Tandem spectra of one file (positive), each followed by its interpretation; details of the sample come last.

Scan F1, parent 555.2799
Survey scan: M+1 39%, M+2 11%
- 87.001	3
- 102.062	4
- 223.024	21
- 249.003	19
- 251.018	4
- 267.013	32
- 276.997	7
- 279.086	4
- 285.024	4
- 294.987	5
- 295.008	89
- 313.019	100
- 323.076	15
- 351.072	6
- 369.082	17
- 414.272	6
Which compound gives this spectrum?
Tentative composition C28H43O11+. Elutes at 276 s. CE 23.

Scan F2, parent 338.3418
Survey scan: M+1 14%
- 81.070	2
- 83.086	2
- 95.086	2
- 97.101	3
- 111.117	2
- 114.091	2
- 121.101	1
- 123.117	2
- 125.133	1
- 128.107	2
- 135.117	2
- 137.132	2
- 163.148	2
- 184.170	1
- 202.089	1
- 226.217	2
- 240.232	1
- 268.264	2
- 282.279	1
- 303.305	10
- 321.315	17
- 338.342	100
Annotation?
Fragment formulas: 321.315 C22H41O+, 303.305 C22H39+, 97.101 C7H13+, 83.086 C6H11+. C22H44NO+; most likely C22H43NO as [M+H]+. No structure assigned. Elutes at 278 s. CE 23.

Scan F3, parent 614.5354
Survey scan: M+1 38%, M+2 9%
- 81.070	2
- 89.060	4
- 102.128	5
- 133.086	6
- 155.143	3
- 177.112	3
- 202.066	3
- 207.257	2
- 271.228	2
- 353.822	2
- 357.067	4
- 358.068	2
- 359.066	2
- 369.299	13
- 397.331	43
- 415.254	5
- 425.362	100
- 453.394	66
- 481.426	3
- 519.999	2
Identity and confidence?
Main product ions: 453.394 C28H53O4+, 425.362 C26H49O4+. C36H72NO6+; most likely C36H68O6 as [M+NH4]+. No structure assigned. Class: Glycerolipids. Elutes at 287 s. CE 23.

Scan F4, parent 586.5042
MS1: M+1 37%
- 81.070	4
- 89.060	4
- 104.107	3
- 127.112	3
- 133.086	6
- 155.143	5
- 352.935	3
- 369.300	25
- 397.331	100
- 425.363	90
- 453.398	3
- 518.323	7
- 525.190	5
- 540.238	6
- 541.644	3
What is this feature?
Fragment formulas: 425.363 C26H49O4+, 397.331 C24H45O4+, 369.300 C22H41O4+, 155.143 C10H19O+. C34H68NO6+; most likely C34H64O6 as [M+NH4]+. No structure assigned. Class: Glycerolipids. Elutes at 273 s. CE 23.

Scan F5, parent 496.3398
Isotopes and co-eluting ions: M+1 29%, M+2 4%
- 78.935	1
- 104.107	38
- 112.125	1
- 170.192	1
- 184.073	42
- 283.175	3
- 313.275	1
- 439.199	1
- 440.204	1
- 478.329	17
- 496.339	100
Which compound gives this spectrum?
Fragments: 478.329 C24H49NO6P+, 184.073 C5H15NO4P+, 104.107 C5H14NO+. Fragments are those of a lysophosphatidylcholine. Mass fits LPC 16:0, C24H50NO7P, as [M+H]+. Elutes at 287 s. CE 23.

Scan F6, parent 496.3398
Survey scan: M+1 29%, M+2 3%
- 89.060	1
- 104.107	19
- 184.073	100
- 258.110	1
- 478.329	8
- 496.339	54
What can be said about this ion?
Peaks explained: 478.329 C24H49NO6P+, 184.073 C5H15NO4P+, 104.107 C5H14NO+. lysophosphatidylcholine; LPC 16:0; C24H50NO7P; [M+H]+. Elutes at 265 s. CE 23.

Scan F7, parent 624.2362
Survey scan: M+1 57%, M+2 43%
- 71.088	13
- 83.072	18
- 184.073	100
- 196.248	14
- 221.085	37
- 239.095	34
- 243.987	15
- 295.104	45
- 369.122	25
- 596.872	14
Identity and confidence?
No confident match or formula. Elutes at 282 s. CE 23.

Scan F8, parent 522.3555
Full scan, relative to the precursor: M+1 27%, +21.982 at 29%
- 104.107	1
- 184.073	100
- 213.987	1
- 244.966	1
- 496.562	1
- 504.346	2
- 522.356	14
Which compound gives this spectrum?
Ion formula C26H53NO7P+; adduct and structure open. Elutes at 267 s. CE 23.

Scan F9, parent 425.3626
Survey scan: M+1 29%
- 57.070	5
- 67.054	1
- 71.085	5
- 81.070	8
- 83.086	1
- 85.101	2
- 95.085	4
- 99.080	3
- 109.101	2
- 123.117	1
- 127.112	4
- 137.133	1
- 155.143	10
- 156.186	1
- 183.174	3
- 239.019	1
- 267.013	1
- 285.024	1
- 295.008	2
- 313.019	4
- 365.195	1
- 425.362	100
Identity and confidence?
Fragments: 155.143 C10H19O+, 81.070 C6H9+. Ion formula C26H49O4+; adduct and structure open. Possibly formed in the source. Elutes at 285 s. CE 23.

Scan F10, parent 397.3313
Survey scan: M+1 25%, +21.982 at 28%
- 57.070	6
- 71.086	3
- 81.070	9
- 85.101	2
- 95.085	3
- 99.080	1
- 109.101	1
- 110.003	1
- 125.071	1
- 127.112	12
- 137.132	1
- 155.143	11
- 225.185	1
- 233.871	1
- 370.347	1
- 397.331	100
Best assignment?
Assigned ions: 155.143 C10H19O+, 127.112 C8H15O+. Ion formula C24H45O4+; adduct and structure open. Class: Fatty Acyls. Possibly formed in the source. Elutes at 267 s. CE 23.

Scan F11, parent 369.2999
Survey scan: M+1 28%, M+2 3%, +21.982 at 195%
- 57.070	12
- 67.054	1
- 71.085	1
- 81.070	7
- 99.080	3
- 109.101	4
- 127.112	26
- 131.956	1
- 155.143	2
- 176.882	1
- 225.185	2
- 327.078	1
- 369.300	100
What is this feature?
Assigned ions: 127.112 C8H15O+, 81.070 C6H9+, 57.070 C4H9+. Ion formula C22H41O4+; adduct and structure open. Possibly formed in the source. Elutes at 278 s. CE 23.

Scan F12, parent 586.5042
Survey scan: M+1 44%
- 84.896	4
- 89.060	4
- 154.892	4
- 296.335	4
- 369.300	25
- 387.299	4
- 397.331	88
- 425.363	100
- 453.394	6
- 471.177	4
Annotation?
Assigned ions: 425.363 C26H49O4+, 397.331 C24H45O4+, 369.300 C22H41O4+. C34H68NO6+; most likely C34H64O6 as [M+NH4]+. No structure assigned. Class: Glycerolipids. Elutes at 263 s. CE 23.

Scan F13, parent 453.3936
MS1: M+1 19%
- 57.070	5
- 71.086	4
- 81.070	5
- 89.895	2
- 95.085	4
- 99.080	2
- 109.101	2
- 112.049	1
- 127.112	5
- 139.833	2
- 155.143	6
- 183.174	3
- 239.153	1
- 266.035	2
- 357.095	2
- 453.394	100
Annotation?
Peaks explained: 155.143 C10H19O+, 81.070 C6H9+, 57.070 C4H9+. Ion formula C28H53O4+; adduct and structure open. Elutes at 287 s. CE 23.

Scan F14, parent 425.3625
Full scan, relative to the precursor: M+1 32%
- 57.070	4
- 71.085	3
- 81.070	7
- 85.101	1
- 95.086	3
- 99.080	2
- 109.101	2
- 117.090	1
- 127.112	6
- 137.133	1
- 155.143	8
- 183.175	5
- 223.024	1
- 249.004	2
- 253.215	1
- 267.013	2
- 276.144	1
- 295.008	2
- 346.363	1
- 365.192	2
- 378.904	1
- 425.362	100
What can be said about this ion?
Assigned ions: 183.175 C12H23O+, 155.143 C10H19O+, 127.112 C8H15O+, 81.070 C6H9+. Ion formula C26H49O4+; adduct and structure open. Possibly formed in the source. Elutes at 275 s. CE 23.

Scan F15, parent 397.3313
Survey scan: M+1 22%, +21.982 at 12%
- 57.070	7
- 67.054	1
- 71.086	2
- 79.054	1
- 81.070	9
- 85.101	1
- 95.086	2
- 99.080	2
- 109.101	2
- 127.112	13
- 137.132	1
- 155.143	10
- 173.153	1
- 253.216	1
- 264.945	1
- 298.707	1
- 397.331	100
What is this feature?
Fragments: 155.143 C10H19O+, 127.112 C8H15O+, 99.080 C6H11O+, 81.070 C6H9+, 71.086 C5H11+, 57.070 C4H9+. Ion formula C24H45O4+; adduct and structure open. Class: Fatty Acyls. Possibly formed in the source. Elutes at 278 s. CE 23.

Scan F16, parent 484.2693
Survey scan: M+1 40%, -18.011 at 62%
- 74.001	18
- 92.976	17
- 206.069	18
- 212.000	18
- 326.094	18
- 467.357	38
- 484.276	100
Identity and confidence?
No confident match or formula. Elutes at 261 s. CE 23.

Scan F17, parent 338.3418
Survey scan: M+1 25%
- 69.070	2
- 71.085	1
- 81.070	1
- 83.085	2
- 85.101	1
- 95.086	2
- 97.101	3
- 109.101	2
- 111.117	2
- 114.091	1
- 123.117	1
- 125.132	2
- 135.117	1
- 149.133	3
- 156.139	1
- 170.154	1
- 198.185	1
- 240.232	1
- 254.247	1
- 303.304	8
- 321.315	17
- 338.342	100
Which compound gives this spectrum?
Peaks explained: 321.315 C22H41O+, 303.304 C22H39+. Ion formula C22H44NO+; adduct and structure open. Elutes at 267 s. CE 23.

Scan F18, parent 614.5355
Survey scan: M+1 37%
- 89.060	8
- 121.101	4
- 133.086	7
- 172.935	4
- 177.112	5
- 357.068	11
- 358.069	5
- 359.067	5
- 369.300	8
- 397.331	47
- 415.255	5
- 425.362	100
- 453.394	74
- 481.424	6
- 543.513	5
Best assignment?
Assigned ions: 453.394 C28H53O4+, 425.362 C26H49O4+, 397.331 C24H45O4+, 369.300 C22H41O4+. C36H72NO6+; most likely C36H68O6 as [M+NH4]+. No structure assigned. Class: Glycerolipids. Elutes at 266 s. CE 23.

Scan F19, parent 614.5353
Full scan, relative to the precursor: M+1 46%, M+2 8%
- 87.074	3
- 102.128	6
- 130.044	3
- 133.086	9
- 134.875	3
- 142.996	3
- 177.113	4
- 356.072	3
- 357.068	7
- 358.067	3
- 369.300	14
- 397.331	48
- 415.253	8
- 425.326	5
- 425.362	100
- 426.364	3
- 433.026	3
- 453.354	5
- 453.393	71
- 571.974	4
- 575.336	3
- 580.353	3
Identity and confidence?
Assigned ions: 453.393 C28H53O4+, 425.362 C26H49O4+, 397.331 C24H45O4+, 369.300 C22H41O4+. C36H72NO6+; most likely C36H68O6 as [M+NH4]+. No structure assigned. Class: Glycerolipids. Elutes at 276 s. CE 23.

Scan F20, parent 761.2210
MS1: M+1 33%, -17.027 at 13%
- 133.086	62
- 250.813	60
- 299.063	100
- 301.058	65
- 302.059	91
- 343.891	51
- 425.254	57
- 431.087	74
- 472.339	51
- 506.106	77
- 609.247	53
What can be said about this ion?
Unknown. Elutes at 262 s. CE 23.

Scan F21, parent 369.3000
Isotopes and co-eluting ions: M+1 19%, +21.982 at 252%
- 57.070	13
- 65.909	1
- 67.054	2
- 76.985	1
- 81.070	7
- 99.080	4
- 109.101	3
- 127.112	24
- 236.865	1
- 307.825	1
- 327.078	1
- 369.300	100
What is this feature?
Fragment formulas: 127.112 C8H15O+, 109.101 C8H13+, 99.080 C6H11O+, 81.070 C6H9+, 67.054 C5H7+, 57.070 C4H9+. Ion formula C22H41O4+; adduct and structure open. Possibly formed in the source. Elutes at 267 s. CE 23.

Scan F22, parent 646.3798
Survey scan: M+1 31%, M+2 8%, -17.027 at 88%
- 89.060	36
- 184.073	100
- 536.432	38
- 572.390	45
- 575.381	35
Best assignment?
Unknown. Elutes at 275 s. CE 23.

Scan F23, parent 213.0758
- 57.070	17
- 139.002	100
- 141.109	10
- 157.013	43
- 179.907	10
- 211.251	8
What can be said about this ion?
Fragment formulas: 157.013 C6H5O5+, 57.070 C4H9+. C10H13O5+; most likely C10H12O5 as [M+H]+. No structure assigned. Class: Furans. Elutes at 284 s. CE 23.
Possible structures for C10H12O5 [M+H]+ (probability): 2-butoxycarbonylfuran-3-carboxylic acid, CCCCOC(=O)c1occc1C(=O)O 0.08; 3-butoxycarbonylfuran-2-carboxylic acid, CCCCOC(=O)c1ccoc1C(=O)O 0.03; other 0.89

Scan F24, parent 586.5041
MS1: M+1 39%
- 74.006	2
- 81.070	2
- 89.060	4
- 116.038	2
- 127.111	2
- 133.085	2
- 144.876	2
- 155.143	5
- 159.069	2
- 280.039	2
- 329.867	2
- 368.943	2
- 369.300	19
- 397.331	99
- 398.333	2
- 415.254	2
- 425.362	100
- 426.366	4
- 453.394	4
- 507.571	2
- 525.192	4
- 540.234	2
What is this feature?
Assigned ions: 425.362 C26H49O4+, 397.331 C24H45O4+, 369.300 C22H41O4+, 155.143 C10H19O+. C34H68NO6+; most likely C34H64O6 as [M+NH4]+. No structure assigned. Class: Glycerolipids. Elutes at 284 s. CE 23.

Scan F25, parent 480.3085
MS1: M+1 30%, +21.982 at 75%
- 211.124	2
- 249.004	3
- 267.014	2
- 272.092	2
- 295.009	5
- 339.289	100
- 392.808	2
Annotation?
Level 3: LPE 18:1 | C23H46NO7P | [M+H]+. Double-bond position and branching are not determined. Elutes at 272 s. CE 23.

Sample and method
Organism: Homo sapiens
Acquired on: Thermo Orbitrap Exploris 240
Study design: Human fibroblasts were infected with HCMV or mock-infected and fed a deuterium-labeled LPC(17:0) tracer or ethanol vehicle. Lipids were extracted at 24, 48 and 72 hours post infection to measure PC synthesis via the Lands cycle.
Strain: HFF-hTERT fibroblasts
Material: cultured fibroblast cells
Time: 72 hours post infection
Treatment: HCMV infection (TB40/E-GFP)
Run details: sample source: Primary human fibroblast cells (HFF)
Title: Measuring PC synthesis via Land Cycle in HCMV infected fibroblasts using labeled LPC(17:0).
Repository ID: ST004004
